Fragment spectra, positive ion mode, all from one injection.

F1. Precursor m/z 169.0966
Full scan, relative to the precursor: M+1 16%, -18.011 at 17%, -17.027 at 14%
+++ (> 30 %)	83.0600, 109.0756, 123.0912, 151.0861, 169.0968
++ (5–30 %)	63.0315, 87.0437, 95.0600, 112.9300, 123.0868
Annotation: Ion C8H13N2O2+, likely [M+H]+ of C8H12N2O2; structure open. Estimated probability 0.79. tR 5.5 min. Energy setting: 35.
Structure candidates for C8H12N2O2 [M+H]+, most likely first: 4-(pyrrol-1-ylamino)butanoic acid, O=C(O)CCCNn1cccc1 0.16; 4-(1H-pyrrol-2-ylamino)butanoic acid, O=C(O)CCCNc1ccc[nH]1 0.04; something else 0.80
Peak assignments: 169.0968 C8H13N2O2+ (precursor); 151.0861 C8H11N2O+ loss of H2O; 123.0912 C7H11N2+ loss of CH2O2; 109.0756 C6H9N2+ loss of C2H4O2; 95.0600 C5H7N2+ loss of C3H6O2; 87.0437 C4H7O2+ loss of C4H6N2; 83.0600 C4H7N2+ loss of C4H6O2

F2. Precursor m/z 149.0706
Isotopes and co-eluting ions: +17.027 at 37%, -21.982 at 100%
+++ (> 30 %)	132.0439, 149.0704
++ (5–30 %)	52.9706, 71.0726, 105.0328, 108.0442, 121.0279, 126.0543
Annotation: Ion formula C8H9N2O+; adduct and structure open. Estimated probability 0.95. tR 5.5 min. Energy setting: 35.
Peak assignments: 149.0704 C8H9N2O+ (precursor); 132.0439 C8H6NO+ loss of NH3; 108.0442 C6H6NO+ loss of C2H3N; 105.0328 C7H5O+ loss of CH4N2

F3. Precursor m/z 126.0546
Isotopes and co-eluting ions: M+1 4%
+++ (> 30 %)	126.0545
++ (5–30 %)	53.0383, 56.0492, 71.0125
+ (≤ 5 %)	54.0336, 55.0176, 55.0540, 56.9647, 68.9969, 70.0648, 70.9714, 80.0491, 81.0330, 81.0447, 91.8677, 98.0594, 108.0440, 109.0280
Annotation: Ion formula C6H8NO2+; adduct and structure open. Estimated probability 1.00. tR 5.5 min. Energy setting: 35.
Peak assignments: 126.0545 C6H8NO2+ (precursor); 109.0280 C6H5O2+ loss of NH3; 108.0440 C6H6NO+ loss of H2O; 98.0594 C5H8NO+ loss of CO; 81.0330 C5H5O+ loss of CH3NO; 80.0491 C5H6N+ loss of CH2O2; 71.0125 C3H3O2+ loss of C3H5N; 70.0648 C4H8N+ loss of C2O2; 68.9969 C3HO2+ loss of C3H7N; 56.0492 C3H6N+ loss of C3H2O2; 55.0540 C4H7+ loss of C2HNO2; 55.0176 C3H3O+ loss of C3H5NO; 54.0336 C3H4N+ loss of C3H4O2; 53.0383 C4H5+ loss of C2H3NO2

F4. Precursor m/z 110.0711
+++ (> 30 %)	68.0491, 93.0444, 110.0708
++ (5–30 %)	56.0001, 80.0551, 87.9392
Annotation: Ion C5H8N3+, likely [M+H]+ of C5H7N3; structure open. Estimated probability 0.90. tR 5.5 min. Energy setting: 35.
Structure candidates for C5H7N3 [M+H]+, most likely first: 2-amino-4-methylpyrimidine, Cc1ccnc(N)n1 0.15; 3,4-diaminopyridine, N=c1cc[nH]cc1N 0.06; 2,3-Diaminopyridine, Nc1cccnc1N 0.05; 2,4-diaminopyridine, Nc1ccnc(N)c1 0.04; something else 0.70
Peak assignments: 110.0708 C5H8N3+ (precursor); 93.0444 C5H5N2+ loss of NH3; 68.0491 C4H6N+ loss of CH2N2

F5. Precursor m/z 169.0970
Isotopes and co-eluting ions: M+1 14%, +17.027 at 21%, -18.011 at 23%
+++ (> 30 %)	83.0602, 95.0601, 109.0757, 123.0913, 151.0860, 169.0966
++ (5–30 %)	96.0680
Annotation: Ion C8H13N2O2+, likely [M+H]+ of C8H12N2O2; structure open. Estimated probability 0.98. tR 5.5 min. Energy setting: 35.
Structure candidates for C8H12N2O2 [M+H]+, most likely first: 4-(1-methylimidazol-4-yl)butanoic acid, Cn1cnc(CCCC(=O)O)c1 0.17; 4-(1-methylimidazol-2-yl)butanoic acid, Cn1ccnc1CCCC(=O)O 0.09; something else 0.74
Peak assignments: 169.0966 C8H13N2O2+ (precursor); 151.0860 C8H11N2O+ loss of H2O; 123.0913 C7H11N2+ loss of CH2O2; 109.0757 C6H9N2+ loss of C2H4O2; 95.0601 C5H7N2+ loss of C3H6O2; 83.0602 C4H7N2+ loss of C4H6O2

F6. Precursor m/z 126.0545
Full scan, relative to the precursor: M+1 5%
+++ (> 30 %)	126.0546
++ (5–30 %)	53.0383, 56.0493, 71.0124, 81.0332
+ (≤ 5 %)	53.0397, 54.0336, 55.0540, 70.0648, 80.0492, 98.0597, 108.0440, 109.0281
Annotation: Ion formula C6H8NO2+; adduct and structure open. Estimated probability 1.00. tR 5.5 min. Energy setting: 35.
Peak assignments: 126.0546 C6H8NO2+ (precursor); 109.0281 C6H5O2+ loss of NH3; 108.0440 C6H6NO+ loss of H2O; 98.0597 C5H8NO+ loss of CO; 81.0332 C5H5O+ loss of CH3NO; 80.0492 C5H6N+ loss of CH2O2; 71.0124 C3H3O2+ loss of C3H5N; 70.0648 C4H8N+ loss of C2O2; 56.0493 C3H6N+ loss of C3H2O2; 55.0540 C4H7+ loss of C2HNO2; 54.0336 C3H4N+ loss of C3H4O2; 53.0383 C4H5+ loss of C2H3NO2

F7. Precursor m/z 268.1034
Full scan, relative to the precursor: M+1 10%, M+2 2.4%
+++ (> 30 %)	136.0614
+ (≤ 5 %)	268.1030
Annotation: Ion formula C10H14N5O4+; adduct and structure open. Estimated probability 0.97. tR 5.5 min. Energy setting: 35.
Structure candidates for C10H13N5O4 [M+H]+, most likely first: 2-(hydroxymethyl)-5-(2-imino-1H-purin-9-yl)oxolane-3,4-diol, N=c1nc2c(c[nH]1)ncn2C1OC(CO)C(O)C1O 0.15; Adenosine, Nc1ncnc2c1ncn2C1OC(CO)C(O)C1O 0.08; 2-(6-aminopurin-9-yl)-5-methoxyoxolane-3,4-diol, COC1OC(n2cnc3c(N)ncnc32)C(O)C1O 0.05; something else 0.72
Peak assignments: 268.1030 C10H14N5O4+ (precursor); 136.0614 C5H6N5+

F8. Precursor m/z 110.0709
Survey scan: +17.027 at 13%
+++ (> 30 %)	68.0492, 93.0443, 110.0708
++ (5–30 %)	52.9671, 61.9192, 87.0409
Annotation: Ion formula C5H8N3+; adduct and structure open. Estimated probability 0.97. tR 5.6 min. Energy setting: 35.
Peak assignments: 110.0708 C5H8N3+ (precursor); 93.0443 C5H5N2+ loss of NH3; 68.0492 C4H6N+ loss of CH2N2

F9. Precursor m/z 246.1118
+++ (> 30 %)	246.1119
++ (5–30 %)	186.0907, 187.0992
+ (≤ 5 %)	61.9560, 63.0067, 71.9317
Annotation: Ion formula C14H16NO3+; adduct and structure open. Estimated probability 0.99. tR 5.6 min. Energy setting: 35.
Peak assignments: 246.1119 C14H16NO3+ (precursor); 187.0992 C12H13NO+•; 186.0907 C12H12NO+ loss of C2H4O2; 63.0067 CH3O3+

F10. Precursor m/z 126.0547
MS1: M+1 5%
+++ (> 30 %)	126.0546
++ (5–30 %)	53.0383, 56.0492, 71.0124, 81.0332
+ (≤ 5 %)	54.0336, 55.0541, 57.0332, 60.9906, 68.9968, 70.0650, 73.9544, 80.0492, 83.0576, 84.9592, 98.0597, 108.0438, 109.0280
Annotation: Ion C6H8NO2+, likely [M+H]+ of C6H7NO2; structure open. Estimated probability 0.99. tR 5.6 min. Energy setting: 35.
Structure candidates for C6H7NO2 [M+H]+, most likely first: 2-methyl-4H-1,4-oxazepin-5-one, CC1=CNC(=O)C=CO1 0.06; Cc1occc(=O)c1N (in silico) 0.04; Cc1c(N)occc1=O (in silico) 0.03; something else 0.87
Peak assignments: 126.0546 C6H8NO2+ (precursor); 109.0280 C6H5O2+ loss of NH3; 108.0438 C6H6NO+ loss of H2O; 98.0597 C5H8NO+ loss of CO; 81.0332 C5H5O+ loss of CH3NO; 80.0492 C5H6N+ loss of CH2O2; 71.0124 C3H3O2+ loss of C3H5N; 70.0650 C4H8N+ loss of C2O2; 68.9968 C3HO2+ loss of C3H7N; 57.0332 C3H5O+ loss of C3H3NO; 56.0492 C3H6N+ loss of C3H2O2; 55.0541 C4H7+ loss of C2HNO2; 54.0336 C3H4N+ loss of C3H4O2; 53.0383 C4H5+ loss of C2H3NO2

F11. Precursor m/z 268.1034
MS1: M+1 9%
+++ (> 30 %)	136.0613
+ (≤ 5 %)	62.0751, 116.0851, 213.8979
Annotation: Ion formula C10H14N5O4+; adduct and structure open. Estimated probability 1.00. tR 5.6 min. Energy setting: 35.
Structure candidates for C10H13N5O4 [M+H]+, most likely first: Adenosine, Nc1ncnc2c1ncn2C1OC(CO)C(O)C1O 0.34; 2-(hydroxymethyl)-5-(2-imino-1H-purin-9-yl)oxolane-3,4-diol, N=c1nc2c(c[nH]1)ncn2C1OC(CO)C(O)C1O 0.06; something else 0.60
Peak assignments: 136.0613 C5H6N5+

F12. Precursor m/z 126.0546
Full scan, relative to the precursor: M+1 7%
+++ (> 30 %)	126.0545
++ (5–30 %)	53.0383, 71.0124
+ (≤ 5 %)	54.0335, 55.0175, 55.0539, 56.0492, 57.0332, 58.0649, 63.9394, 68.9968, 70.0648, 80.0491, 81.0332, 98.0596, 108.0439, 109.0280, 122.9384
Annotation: Ion C6H8NO2+, likely [M+H]+ of C6H7NO2; structure open. Estimated probability 0.99. tR 5.6 min. Energy setting: 35.
Structure candidates for C6H7NO2 [M+H]+, most likely first: 2-methyl-4H-1,4-oxazepin-5-one, CC1=CNC(=O)C=CO1 0.06; Cc1occc(=O)c1N (in silico) 0.04; Cc1c(N)occc1=O (in silico) 0.03; something else 0.87
Peak assignments: 126.0545 C6H8NO2+ (precursor); 109.0280 C6H5O2+ loss of NH3; 108.0439 C6H6NO+ loss of H2O; 98.0596 C5H8NO+ loss of CO; 81.0332 C5H5O+ loss of CH3NO; 80.0491 C5H6N+ loss of CH2O2; 71.0124 C3H3O2+ loss of C3H5N; 70.0648 C4H8N+ loss of C2O2; 68.9968 C3HO2+ loss of C3H7N; 57.0332 C3H5O+ loss of C3H3NO; 56.0492 C3H6N+ loss of C3H2O2; 55.0539 C4H7+ loss of C2HNO2; 55.0175 C3H3O+ loss of C3H5NO; 54.0335 C3H4N+ loss of C3H4O2; 53.0383 C4H5+ loss of C2H3NO2

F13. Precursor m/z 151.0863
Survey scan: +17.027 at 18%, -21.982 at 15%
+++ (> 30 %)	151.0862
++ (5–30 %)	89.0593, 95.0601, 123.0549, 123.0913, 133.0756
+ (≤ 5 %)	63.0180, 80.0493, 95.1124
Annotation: Ion formula C8H11N2O+; adduct and structure open. Estimated probability 1.00. tR 5.7 min. Energy setting: 35.
Peak assignments: 151.0862 C8H11N2O+ (precursor); 133.0756 C8H9N2+ loss of H2O; 123.0913 C7H11N2+ loss of CO; 123.0549 C6H7N2O+ loss of C2H4; 95.0601 C5H7N2+ loss of C3H4O; 80.0493 C5H6N+ loss of C3H5NO

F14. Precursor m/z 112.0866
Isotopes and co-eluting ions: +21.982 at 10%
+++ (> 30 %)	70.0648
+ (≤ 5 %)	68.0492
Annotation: Ion formula C5H10N3+; adduct and structure open. Estimated probability 1.00. tR 5.7 min. Energy setting: 35.
Peak assignments: 70.0648 C4H8N+ loss of CH2N2

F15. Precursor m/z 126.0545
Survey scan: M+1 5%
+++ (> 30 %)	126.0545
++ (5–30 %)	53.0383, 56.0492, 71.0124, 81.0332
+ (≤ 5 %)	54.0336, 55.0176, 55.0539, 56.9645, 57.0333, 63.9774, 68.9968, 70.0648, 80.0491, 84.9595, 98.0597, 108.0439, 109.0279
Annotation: Ion C6H8NO2+, likely [M+H]+ of C6H7NO2; structure open. Estimated probability 0.99. tR 5.7 min. Energy setting: 35.
Structure candidates for C6H7NO2 [M+H]+, most likely first: 2-methyl-4H-1,4-oxazepin-5-one, CC1=CNC(=O)C=CO1 0.06; Cc1occc(=O)c1N (in silico) 0.04; Cc1c(N)occc1=O (in silico) 0.03; something else 0.87
Peak assignments: 126.0545 C6H8NO2+ (precursor); 109.0279 C6H5O2+ loss of NH3; 108.0439 C6H6NO+ loss of H2O; 98.0597 C5H8NO+ loss of CO; 81.0332 C5H5O+ loss of CH3NO; 80.0491 C5H6N+ loss of CH2O2; 71.0124 C3H3O2+ loss of C3H5N; 70.0648 C4H8N+ loss of C2O2; 68.9968 C3HO2+ loss of C3H7N; 57.0333 C3H5O+ loss of C3H3NO; 56.0492 C3H6N+ loss of C3H2O2; 55.0539 C4H7+ loss of C2HNO2; 55.0176 C3H3O+ loss of C3H5NO; 54.0336 C3H4N+ loss of C3H4O2; 53.0383 C4H5+ loss of C2H3NO2

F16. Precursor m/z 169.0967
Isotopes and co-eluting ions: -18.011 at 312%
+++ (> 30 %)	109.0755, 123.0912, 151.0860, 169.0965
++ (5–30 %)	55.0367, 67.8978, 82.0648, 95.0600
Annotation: Ion C8H13N2O2+, likely [M+H]+ of C8H12N2O2; structure open. Estimated probability 0.97. tR 5.7 min. Energy setting: 35.
Structure candidates for C8H12N2O2 [M+H]+, most likely first: 4-(1-methylimidazol-4-yl)butanoic acid, Cn1cnc(CCCC(=O)O)c1 0.16; 4-(1-methylimidazol-2-yl)butanoic acid, Cn1ccnc1CCCC(=O)O 0.09; something else 0.75
Peak assignments: 169.0965 C8H13N2O2+ (precursor); 151.0860 C8H11N2O+ loss of H2O; 123.0912 C7H11N2+ loss of CH2O2; 109.0755 C6H9N2+ loss of C2H4O2; 95.0600 C5H7N2+ loss of C3H6O2; 82.0648 C5H8N+ loss of C3H5NO2

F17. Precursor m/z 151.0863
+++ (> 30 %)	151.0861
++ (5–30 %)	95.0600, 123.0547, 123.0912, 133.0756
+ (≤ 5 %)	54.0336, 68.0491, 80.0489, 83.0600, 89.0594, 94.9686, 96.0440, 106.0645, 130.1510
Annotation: Ion formula C8H11N2O+; adduct and structure open. Estimated probability 1.00. tR 5.7 min. Energy setting: 35.
Peak assignments: 151.0861 C8H11N2O+ (precursor); 133.0756 C8H9N2+ loss of H2O; 123.0912 C7H11N2+ loss of CO; 123.0547 C6H7N2O+ loss of C2H4; 106.0645 C7H8N+ loss of CH3NO; 96.0440 C5H6NO+ loss of C3H5N; 95.0600 C5H7N2+ loss of C3H4O; 83.0600 C4H7N2+ loss of C4H4O; 80.0489 C5H6N+ loss of C3H5NO; 68.0491 C4H6N+ loss of C4H5NO; 54.0336 C3H4N+ loss of C5H7NO

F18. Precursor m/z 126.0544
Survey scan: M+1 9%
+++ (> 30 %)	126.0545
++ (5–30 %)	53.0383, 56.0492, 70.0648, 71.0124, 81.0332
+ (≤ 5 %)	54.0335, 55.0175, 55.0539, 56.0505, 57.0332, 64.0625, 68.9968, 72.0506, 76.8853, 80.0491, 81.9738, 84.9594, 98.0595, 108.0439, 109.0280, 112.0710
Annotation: Ion C6H8NO2+, likely [M+H]+ of C6H7NO2; structure open. Estimated probability 0.99. tR 5.7 min. Energy setting: 35.
Structure candidates for C6H7NO2 [M+H]+, most likely first: 2-methyl-4H-1,4-oxazepin-5-one, CC1=CNC(=O)C=CO1 0.06; Cc1occc(=O)c1N (in silico) 0.04; Cc1c(N)occc1=O (in silico) 0.03; something else 0.87
Peak assignments: 126.0545 C6H8NO2+ (precursor); 109.0280 C6H5O2+ loss of NH3; 108.0439 C6H6NO+ loss of H2O; 98.0595 C5H8NO+ loss of CO; 81.0332 C5H5O+ loss of CH3NO; 80.0491 C5H6N+ loss of CH2O2; 71.0124 C3H3O2+ loss of C3H5N; 70.0648 C4H8N+ loss of C2O2; 68.9968 C3HO2+ loss of C3H7N; 57.0332 C3H5O+ loss of C3H3NO; 56.0492 C3H6N+ loss of C3H2O2; 55.0539 C4H7+ loss of C2HNO2; 55.0175 C3H3O+ loss of C3H5NO; 54.0335 C3H4N+ loss of C3H4O2; 53.0383 C4H5+ loss of C2H3NO2

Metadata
Source: Homo sapiens
MS platform: Obitrap ID-X Tribrid
Material: tibial bone
Time: 219 days post-mortem
Clinical group: deceased body donor
Decomposition stage: Skeletonised
Method: HILIC, positive ESI, metabolomics
Dataset: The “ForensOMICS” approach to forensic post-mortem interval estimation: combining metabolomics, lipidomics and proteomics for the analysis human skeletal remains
